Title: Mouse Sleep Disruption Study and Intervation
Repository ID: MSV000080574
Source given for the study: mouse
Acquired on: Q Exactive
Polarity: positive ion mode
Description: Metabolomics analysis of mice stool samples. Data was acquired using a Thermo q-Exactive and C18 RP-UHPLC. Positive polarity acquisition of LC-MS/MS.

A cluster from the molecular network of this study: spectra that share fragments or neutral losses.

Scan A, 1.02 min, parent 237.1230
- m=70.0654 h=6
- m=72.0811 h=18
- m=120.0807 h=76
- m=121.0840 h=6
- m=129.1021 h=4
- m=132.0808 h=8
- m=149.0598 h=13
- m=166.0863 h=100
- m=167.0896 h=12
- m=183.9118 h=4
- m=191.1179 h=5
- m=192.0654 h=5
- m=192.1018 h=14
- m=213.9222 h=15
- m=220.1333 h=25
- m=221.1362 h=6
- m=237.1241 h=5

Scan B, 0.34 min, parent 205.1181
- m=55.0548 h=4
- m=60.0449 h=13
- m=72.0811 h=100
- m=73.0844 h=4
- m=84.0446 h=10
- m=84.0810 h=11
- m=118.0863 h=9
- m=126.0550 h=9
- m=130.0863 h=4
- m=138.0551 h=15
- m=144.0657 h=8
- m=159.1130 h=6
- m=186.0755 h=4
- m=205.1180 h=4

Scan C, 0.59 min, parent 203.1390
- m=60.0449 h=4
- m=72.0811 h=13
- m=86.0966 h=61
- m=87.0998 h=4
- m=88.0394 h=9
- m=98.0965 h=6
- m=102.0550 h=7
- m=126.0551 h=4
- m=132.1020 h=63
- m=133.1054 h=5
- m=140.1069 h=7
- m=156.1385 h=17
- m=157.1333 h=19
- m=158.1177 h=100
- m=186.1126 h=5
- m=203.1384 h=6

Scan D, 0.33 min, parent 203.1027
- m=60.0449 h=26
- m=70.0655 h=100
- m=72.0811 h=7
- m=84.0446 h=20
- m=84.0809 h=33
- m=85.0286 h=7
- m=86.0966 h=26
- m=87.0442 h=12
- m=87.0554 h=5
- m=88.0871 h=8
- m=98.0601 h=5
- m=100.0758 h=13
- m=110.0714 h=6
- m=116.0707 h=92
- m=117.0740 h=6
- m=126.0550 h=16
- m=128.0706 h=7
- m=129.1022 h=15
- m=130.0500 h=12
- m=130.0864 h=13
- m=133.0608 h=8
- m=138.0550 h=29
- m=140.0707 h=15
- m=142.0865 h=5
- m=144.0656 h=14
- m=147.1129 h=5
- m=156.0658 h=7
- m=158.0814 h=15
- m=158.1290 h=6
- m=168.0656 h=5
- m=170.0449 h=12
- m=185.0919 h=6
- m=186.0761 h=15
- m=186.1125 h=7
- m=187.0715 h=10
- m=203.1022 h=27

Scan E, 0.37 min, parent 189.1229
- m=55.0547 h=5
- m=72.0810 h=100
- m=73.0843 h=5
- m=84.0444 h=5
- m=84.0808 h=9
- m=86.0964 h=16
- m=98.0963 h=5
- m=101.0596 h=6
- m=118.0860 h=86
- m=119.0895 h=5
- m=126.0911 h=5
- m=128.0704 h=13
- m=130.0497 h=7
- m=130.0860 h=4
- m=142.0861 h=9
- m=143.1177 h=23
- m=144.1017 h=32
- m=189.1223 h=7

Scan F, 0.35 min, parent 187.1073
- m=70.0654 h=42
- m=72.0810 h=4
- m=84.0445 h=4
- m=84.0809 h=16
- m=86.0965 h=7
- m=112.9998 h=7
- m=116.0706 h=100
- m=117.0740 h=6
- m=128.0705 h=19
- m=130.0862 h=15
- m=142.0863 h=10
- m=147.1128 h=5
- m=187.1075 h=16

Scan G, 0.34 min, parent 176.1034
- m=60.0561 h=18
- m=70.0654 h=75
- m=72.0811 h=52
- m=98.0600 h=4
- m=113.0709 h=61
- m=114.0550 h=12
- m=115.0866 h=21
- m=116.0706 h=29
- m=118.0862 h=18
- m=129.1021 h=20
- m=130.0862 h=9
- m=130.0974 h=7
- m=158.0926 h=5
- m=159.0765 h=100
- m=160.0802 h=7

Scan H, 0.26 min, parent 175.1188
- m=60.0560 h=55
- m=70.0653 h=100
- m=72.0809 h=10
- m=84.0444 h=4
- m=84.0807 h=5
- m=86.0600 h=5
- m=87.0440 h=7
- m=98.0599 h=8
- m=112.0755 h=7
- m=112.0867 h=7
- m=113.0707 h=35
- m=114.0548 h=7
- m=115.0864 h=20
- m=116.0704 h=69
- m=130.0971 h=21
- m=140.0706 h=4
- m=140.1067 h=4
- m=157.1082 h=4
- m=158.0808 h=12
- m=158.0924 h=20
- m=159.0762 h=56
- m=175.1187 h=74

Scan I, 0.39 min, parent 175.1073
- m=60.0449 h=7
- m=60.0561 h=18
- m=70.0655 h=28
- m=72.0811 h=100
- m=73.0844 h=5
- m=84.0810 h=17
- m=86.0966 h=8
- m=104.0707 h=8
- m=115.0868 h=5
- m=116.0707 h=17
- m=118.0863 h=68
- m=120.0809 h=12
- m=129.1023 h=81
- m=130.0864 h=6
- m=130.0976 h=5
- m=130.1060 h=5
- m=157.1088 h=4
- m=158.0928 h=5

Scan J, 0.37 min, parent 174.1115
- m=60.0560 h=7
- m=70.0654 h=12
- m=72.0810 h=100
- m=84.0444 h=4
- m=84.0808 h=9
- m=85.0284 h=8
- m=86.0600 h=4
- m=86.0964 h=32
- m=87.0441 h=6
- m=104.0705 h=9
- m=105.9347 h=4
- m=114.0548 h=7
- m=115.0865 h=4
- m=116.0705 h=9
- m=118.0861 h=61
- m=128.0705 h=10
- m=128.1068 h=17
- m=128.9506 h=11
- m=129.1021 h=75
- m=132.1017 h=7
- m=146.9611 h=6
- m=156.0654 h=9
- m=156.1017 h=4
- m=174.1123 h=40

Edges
I = J +N -CH (0.9958)
E = I +CH2 (14.0156)
G = I +N -CH (0.9961)
C = E +CH2 (14.0161)
E = F +H2 (2.0157)
A = E +C4 (48.0000)
G = H +O -HN (0.9846)
D = F +O (15.9955)
B = D +H2 (2.0154)

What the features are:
I: Fragment formulas: 118.0863 C5H12NO2+, 72.0811 C4H10N+, 70.0655 C4H8N+. Neutral formula C7H14N2O3 ([M+H]+); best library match Gly-Val, SMILES CC(C)C(NC(=O)CN)C(=O)O.
J: Peaks explained: 128.1068 C7H14NO+, 128.0705 C6H10NO2+, 118.0861 C5H12NO2+, 86.0964 C5H12N+, 72.0810 C4H10N+, 70.0654 C4H8N+. Ion C8H16NO3+, likely [M+H]+ of C8H15NO3; structure open.
E: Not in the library, but it fragments like Gly-Val (CC(C)C(NC(=O)CN)C(=O)O) offset by +14.0157 = +CH2. Ion C8H17N2O3+, neutral C8H16N2O3. The formula is firmer than the structure.
G: Peaks explained: 159.0765 C6H11N2O3+, 70.0654 C4H8N+. C6H13N3O3, [M+H]+: Citrulline or an isomer (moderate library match). NC(=O)NCCCC(N)C(=O)O
C: Ion C9H19N2O3+, likely [M+H]+ of C9H18N2O3; structure open.
F: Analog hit: H-thr-pro-oh | CC(O)C(N)C(=O)N1CCCC1C(=O)O | [M+H]+ | delta -30.0106 | -CH2O. Ion C8H15N2O3+, neutral C8H14N2O3. Treat the relationship as a lead only.
A: Ion C12H17N2O3+, likely [M+H]+ of C12H16N2O3; structure open.
H: Peaks explained: 130.0971 C5H12N3O+, 116.0704 C5H10NO2+, 113.0707 C5H9N2O+, 70.0653 C4H8N+. Ion formula C6H15N4O2+; adduct and structure open. Possibly formed in the source.
D: Ion formula C8H15N2O4+; adduct and structure open.
B: Ion C8H17N2O4+, likely [M+H]+ of C8H16N2O4; structure open. Likely class: Carboxylic acids and derivatives.
